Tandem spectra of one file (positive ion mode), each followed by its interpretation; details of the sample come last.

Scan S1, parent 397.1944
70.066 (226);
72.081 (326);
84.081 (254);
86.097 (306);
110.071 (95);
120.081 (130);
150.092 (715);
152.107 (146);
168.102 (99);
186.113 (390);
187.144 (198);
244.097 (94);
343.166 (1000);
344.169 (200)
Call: C19H29N2O7+; most likely C19H28N2O7 as [M+H]+. No structure assigned. (p = 0.92). RT 108 s.
Peak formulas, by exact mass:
- 70.066: C4H8N+
- 72.081: C4H10N+
- 84.081: C5H10N+
- 86.097: C5H12N+
- 120.081: C8H10N+
- 150.092: C9H12NO+
- 152.107: C9H14NO+
- 168.102: C9H14NO2+
- 186.113: C9H16NO3+
- 187.144: C9H19N2O2+
- 343.166: C19H23N2O4+

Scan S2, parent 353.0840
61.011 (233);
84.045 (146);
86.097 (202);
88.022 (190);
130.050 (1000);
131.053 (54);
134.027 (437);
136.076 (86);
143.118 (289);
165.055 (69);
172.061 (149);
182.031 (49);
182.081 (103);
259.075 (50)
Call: C12H21N2O6S2+; most likely C12H20N2O6S2 as [M+H]+. No structure assigned. Class: Carboxylic acids and derivatives. (p = 0.96). RT 112 s.
Ranked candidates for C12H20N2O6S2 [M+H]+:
- CSCSCC(NC(=O)CCC(NC(C)=O)C(=O)O)C(=O)O (in silico): 0.17
- other: 0.83
Peak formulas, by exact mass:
- 61.011: C2H5S+
- 84.045: C4H6NO+
- 86.097: C5H12N+
- 88.022: C3H6NS+
- 130.050: C5H8NO3+
- 134.027: C4H8NO2S+
- 136.076: C8H10NO+
- 143.118: C7H15N2O+
- 165.055: C9H9O3+
- 172.061: C7H10NO4+
- 182.031: C5H12NO2S2+
- 182.081: C9H12NO3+
- 259.075: C10H15N2O4S+

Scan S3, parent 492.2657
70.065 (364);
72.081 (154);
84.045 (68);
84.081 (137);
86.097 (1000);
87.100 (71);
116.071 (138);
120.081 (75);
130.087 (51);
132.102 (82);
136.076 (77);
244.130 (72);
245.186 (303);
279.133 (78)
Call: The ion is C20H38N5O9+. Another ion of the same compound would help confirm this. (p = 0.91). RT 112 s.
Peak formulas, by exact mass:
- 70.065: C4H8N+
- 72.081: C4H10N+
- 84.045: C4H6NO+
- 84.081: C5H10N+
- 86.097: C5H12N+
- 116.071: C5H10NO2+
- 120.081: C8H10N+
- 130.087: C6H12NO2+
- 132.102: C6H14NO2+
- 136.076: C8H10NO+
- 244.130: C10H18N3O4+
- 245.186: C12H25N2O3+

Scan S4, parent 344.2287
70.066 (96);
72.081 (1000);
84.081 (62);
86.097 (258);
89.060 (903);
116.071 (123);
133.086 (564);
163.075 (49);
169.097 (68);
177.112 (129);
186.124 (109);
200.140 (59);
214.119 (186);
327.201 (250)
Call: The ion is C14H34NO8+. (p = 1.00). RT 113 s.
Peak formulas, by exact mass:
- 89.060: C4H9O2+
- 133.086: C6H13O3+
- 163.075: C10H11O2+
- 177.112: C8H17O4+
- 327.201: C14H31O8+

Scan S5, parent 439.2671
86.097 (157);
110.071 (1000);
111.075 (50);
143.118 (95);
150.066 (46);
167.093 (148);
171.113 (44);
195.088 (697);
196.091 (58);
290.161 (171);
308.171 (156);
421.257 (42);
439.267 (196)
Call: C20H35N6O5+; most likely C20H34N6O5 as [M+H]+. No structure assigned. (p = 0.99). RT 114 s.
Peak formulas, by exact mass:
- 86.097: C5H12N+
- 110.071: C5H8N3+
- 143.118: C7H15N2O+
- 150.066: C7H8N3O+
- 167.093: C7H11N4O+
- 171.113: C8H15N2O2+
- 195.088: C8H11N4O2+
- 290.161: C14H20N5O2+
- 308.171: C14H22N5O3+
- 421.257: C20H33N6O4+
- 439.267: precursor

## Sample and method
Organism: Mus musculus
Acquired on: QExactive
Study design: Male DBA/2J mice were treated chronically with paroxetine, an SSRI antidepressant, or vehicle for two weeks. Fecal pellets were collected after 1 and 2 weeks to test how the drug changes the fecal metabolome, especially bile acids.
Strain: DBA/2J
Time: 1 week
Material: feces
Title: Mouse Paroxetine administration
